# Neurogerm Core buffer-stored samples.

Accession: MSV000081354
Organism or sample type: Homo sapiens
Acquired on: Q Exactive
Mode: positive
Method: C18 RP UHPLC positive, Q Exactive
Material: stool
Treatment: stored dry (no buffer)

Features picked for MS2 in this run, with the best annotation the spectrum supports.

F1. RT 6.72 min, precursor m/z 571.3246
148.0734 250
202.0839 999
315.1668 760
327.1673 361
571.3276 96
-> No confident match or formula.

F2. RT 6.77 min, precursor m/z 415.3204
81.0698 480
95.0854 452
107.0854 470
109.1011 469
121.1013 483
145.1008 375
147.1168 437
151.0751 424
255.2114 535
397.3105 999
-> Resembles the [M+H-H2O]+ spectrum of 24-oxocholesterol (LMST01010133) (CC(C)C(=O)CCC(C)C1CCC2C3CC=C4CC(O)CCC4(C)C3CCC12C, m/z 383.3308); the precursor differs by +O2. Ion formula C27H43O3+. Treat the relationship as a lead only.

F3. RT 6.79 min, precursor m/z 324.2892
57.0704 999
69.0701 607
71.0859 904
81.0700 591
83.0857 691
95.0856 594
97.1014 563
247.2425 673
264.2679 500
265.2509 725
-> Ion formula C20H38NO2+; adduct and structure open.

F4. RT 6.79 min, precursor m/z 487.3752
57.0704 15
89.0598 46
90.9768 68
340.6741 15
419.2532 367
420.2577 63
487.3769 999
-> Unassigned.

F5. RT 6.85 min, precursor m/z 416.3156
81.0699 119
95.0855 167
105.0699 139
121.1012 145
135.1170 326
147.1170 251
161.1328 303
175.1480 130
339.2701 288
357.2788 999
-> Ion formula C26H42NO3+; adduct and structure open.

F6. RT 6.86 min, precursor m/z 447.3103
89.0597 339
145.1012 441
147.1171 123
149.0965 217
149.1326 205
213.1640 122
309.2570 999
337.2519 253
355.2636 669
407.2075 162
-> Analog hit: 12-Ketolithocholic acid | CC(CCC(=O)O)C1CCC2C3CCC4CC(O)CCC4(C)C3CC(=O)C12C | [M+H]+ | delta +56.0262 | +C3H4O. So [M+H]+ of C27H42O5. The link is tentative.

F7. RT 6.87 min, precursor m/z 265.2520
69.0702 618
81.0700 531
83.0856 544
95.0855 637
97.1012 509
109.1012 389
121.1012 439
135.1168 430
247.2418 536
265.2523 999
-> C18H34O2, seen as [M+H-H2O]+: FA 18:1.

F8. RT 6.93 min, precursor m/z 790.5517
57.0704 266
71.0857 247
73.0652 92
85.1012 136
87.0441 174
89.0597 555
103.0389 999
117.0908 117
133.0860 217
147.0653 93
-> Ion C38H80NO15+, likely [M+NH4]+ of C38H76O15; structure open. Likely class: Carboxylic acids and derivatives.
Structure candidates for C38H76O15 [M+NH4]+, most likely first: CCCCCCCCCCCCOCCOCCOCCOCCOCCOCCOCCOCCOCCOCCOCCOCCOCC(=O)O: 0.44; CCCCCCCCCCCCOCCOCCOC(=O)COCCOCCOCCOCCOCCOCCOCCOCCOCCOCCO (in silico): 0.05; other: 0.51

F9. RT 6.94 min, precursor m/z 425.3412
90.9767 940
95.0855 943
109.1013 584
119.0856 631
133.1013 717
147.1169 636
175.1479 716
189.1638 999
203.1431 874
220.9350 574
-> Ion formula C29H45O2+; adduct and structure open.

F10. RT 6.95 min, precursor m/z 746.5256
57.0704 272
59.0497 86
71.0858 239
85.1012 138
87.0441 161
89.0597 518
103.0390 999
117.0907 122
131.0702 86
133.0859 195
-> Ion C36H76NO14+, likely [M+NH4]+ of C36H72O14; structure open.
Structure candidates for C36H72O14 [M+NH4]+, most likely first: CCCCCCCCCCCCOCCOCCOCCOCCOCCOCCOCCOCCOCCOCCOCCOCC(=O)O: 0.49; CCCCCCCCCCCCOCCOCCOC(=O)COCCOCCOCCOCCOCCOCCOCCOCCOCCO (in silico): 0.04; other: 0.47

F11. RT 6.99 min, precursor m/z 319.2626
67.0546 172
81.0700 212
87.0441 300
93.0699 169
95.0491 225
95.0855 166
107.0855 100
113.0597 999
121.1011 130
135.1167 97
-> Ion formula C21H35O2+; adduct and structure open.

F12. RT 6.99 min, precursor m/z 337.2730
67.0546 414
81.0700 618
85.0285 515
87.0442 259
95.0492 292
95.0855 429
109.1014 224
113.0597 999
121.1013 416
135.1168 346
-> Ion formula probably C21H37O3+. This ion alone may not settle the call.

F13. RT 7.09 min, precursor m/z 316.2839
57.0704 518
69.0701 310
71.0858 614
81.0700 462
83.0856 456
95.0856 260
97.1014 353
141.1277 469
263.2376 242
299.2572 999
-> Ion formula C18H38NO3+; adduct and structure open.

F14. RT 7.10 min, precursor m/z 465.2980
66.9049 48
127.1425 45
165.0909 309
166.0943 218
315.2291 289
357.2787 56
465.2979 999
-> Unassigned.

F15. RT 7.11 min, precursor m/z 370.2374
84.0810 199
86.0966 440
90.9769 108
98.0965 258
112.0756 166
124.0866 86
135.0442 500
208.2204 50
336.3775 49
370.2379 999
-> Ion C23H32NO3+, likely [M+H]+ of C23H31NO3; structure open.
Structure candidates for C23H31NO3 [M+H]+, most likely first: O=C(C=CCCCCCCC=Cc1ccc2c(c1)OCO2)N1CCCCC1: 0.47; other: 0.53

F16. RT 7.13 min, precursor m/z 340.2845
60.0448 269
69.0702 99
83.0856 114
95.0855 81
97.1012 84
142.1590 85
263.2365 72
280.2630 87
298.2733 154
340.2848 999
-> Ion C20H38NO3+, likely [M+H]+ of C20H37NO3; structure open.

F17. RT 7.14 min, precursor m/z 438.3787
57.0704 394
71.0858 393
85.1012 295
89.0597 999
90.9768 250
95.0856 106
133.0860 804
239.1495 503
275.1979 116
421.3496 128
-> Ion C23H52NO6+, likely [M+NH4]+ of C23H48O6; structure open.
Structure candidates for C23H48O6 [M+NH4]+, most likely first: 2-[2-[2-[2-(2-tridecoxyethoxy)ethoxy]ethoxy]ethoxy]ethanol, CCCCCCCCCCCCCOCCOCCOCCOCCOCCO: 0.30; other: 0.70

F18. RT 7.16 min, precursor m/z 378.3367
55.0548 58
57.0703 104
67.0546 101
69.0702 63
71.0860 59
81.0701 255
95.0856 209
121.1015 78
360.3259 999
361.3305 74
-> Ion formula C24H44NO2+; adduct and structure open.

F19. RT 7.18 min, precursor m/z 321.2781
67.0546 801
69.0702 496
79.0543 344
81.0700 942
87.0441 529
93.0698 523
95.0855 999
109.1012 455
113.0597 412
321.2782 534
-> Ion formula C21H37O2+; adduct and structure open.

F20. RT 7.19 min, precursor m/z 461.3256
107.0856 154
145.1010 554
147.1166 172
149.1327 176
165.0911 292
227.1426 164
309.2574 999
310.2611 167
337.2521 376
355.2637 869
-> Ion C28H45O5+, likely [M+H]+ of C28H44O5; structure open.
Structure candidates, most likely first: CC(CCC(=O)OCCOCCO)C1CCC2C3CCC4CC(O)CCC4(C)C3CC(=O)C12C as [M+H-H2O]+ (in silico): 0.12; CCOC(=O)C1CCC2(C)C(CCC3C2CC(=O)C2(C)C(C(C)CCC(=O)OC)CCC32)C1 as [M+H]+: 0.10; CC(CCC(=O)OCC=CCO)C1CCC2C3CCC4CC(O)CCC4(C)C3CC(=O)C12C as [M+H]+: 0.09; CCOC(=O)CCC(C)C1CCC2C3CCC4CC(OC(C)=O)CCC4(C)C3CC(=O)C12C as [M+H]+: 0.03; other: 0.66

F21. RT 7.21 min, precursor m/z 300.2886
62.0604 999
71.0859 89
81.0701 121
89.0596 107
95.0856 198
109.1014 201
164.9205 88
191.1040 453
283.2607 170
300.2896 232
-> N-acylethanolamine; NAE 16:0; C18H37NO2; [M+H]+.

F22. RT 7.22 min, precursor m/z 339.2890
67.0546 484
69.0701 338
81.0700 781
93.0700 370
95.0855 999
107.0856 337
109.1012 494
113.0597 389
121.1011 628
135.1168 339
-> Ion formula C21H39O3+; adduct and structure open.

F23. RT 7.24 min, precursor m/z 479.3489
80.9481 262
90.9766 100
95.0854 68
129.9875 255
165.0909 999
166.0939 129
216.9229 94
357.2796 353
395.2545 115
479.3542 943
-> Unknown.

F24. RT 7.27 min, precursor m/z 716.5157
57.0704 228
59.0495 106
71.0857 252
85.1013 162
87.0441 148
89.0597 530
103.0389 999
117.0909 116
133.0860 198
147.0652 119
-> Ion C35H74NO13+, likely [M+NH4]+ of C35H70O13; structure open.
Structure candidates for C35H70O13 [M+NH4]+, most likely first: CCCCCCCCCCCCCOCCOCCOCCOCCOCCOCCOCCOCCOCCOCCOCC(=O)O: 0.49; other: 0.51

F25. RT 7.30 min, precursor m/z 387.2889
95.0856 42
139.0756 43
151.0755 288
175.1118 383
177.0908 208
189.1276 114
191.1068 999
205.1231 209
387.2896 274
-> Ion formula probably C25H39O3+.

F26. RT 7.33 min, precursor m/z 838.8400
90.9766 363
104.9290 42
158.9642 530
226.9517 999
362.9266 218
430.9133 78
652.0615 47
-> Unknown.

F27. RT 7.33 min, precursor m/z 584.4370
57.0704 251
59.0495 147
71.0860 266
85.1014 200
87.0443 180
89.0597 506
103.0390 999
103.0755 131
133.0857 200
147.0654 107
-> Ion C29H62NO10+, likely [M+NH4]+ of C29H58O10; structure open.
Structure candidates for C29H58O10 [M+NH4]+, most likely first: CCCCCCCCCCCCCOCCOCCOCCOCCOCCOCCOCCOCC(=O)O: 0.50; other: 0.50

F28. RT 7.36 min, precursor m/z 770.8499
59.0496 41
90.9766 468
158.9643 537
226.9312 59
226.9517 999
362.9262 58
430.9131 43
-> Unassigned.

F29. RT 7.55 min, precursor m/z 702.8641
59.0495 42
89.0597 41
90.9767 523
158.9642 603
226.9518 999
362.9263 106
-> Unassigned.

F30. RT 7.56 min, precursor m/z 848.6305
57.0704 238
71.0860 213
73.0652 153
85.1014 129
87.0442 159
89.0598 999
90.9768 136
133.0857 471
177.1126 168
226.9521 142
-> Ion C42H90NO15+, likely [M+NH4]+ of C42H86O15; structure open. Likely class: Organooxygen compounds.
Structure candidates for C42H86O15 [M+NH4]+, most likely first: CCCCCCCCCCCCCCOCCOCCOCCOCCOCCOCCOCCOCCOCCOCCOCCOCCOCCOCCO: 0.30; other: 0.70

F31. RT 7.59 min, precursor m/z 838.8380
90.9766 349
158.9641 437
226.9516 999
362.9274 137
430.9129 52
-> No confident match or formula.

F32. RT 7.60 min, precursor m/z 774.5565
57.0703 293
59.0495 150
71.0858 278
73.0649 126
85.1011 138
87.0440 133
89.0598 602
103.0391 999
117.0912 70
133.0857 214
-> Ion C38H80NO14+, likely [M+NH4]+ of C38H76O14; structure open.
Structure candidates for C38H76O14 [M+NH4]+, most likely first: CCCCCCCCCCCCCCOCCOCCOCCOCCOCCOCCOCCOCCOCCOCCOCCOCC(=O)O: 0.30; CCCCCCCCCCOCCOCCOCCOCCOCCOCCOCCOCCOCCOCCOCCOCC(=O)OC(C)(C)C: 0.05; CCCCCCCCCCCCCCOCCOCCOC(=O)COCCOCCOCCOCCOCCOCCOCCOCCOCCO (in silico): 0.04; other: 0.61

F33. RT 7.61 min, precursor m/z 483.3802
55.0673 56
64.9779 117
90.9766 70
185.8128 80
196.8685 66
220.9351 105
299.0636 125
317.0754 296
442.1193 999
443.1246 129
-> No confident match or formula.

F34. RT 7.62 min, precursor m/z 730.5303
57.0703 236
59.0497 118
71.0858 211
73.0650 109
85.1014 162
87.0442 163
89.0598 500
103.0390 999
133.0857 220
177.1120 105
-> Ion C36H76NO13+, likely [M+NH4]+ of C36H72O13; structure open.
Structure candidates for C36H72O13 [M+NH4]+, most likely first: CCCCCCCCCCCCCCOCCOCCOCCOCCOCCOCCOCCOCCOCCOCCOCC(=O)O: 0.30; CCCCCCCCCCOCCOCCOCCOCCOCCOCCOCCOCCOCCOCCOCC(=O)OC(C)(C)C: 0.14; other: 0.56

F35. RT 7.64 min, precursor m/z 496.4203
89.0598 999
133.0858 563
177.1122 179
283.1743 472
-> Ion C26H58NO7+, likely [M+NH4]+ of C26H54O7; structure open.
Structure candidates for C26H54O7 [M+NH4]+, most likely first: 3,6,9,12,15,18-Hexaoxadotriacontan-1-ol, CCCCCCCCCCCCCCOCCOCCOCCOCCOCCOCCO: 0.30; CCCCCCCCCCCCC(C)OCCOCCOCCOCCOCCOCCO (in silico): 0.07; other: 0.63

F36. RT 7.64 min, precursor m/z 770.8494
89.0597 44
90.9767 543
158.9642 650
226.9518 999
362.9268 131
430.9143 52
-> Not annotated.

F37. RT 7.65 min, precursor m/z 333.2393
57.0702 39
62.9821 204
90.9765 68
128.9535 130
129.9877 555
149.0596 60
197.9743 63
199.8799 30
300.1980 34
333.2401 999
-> No confident match or formula.

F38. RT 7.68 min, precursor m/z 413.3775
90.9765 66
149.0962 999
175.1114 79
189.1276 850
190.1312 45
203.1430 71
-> Ion formula C29H49O+; adduct and structure open.
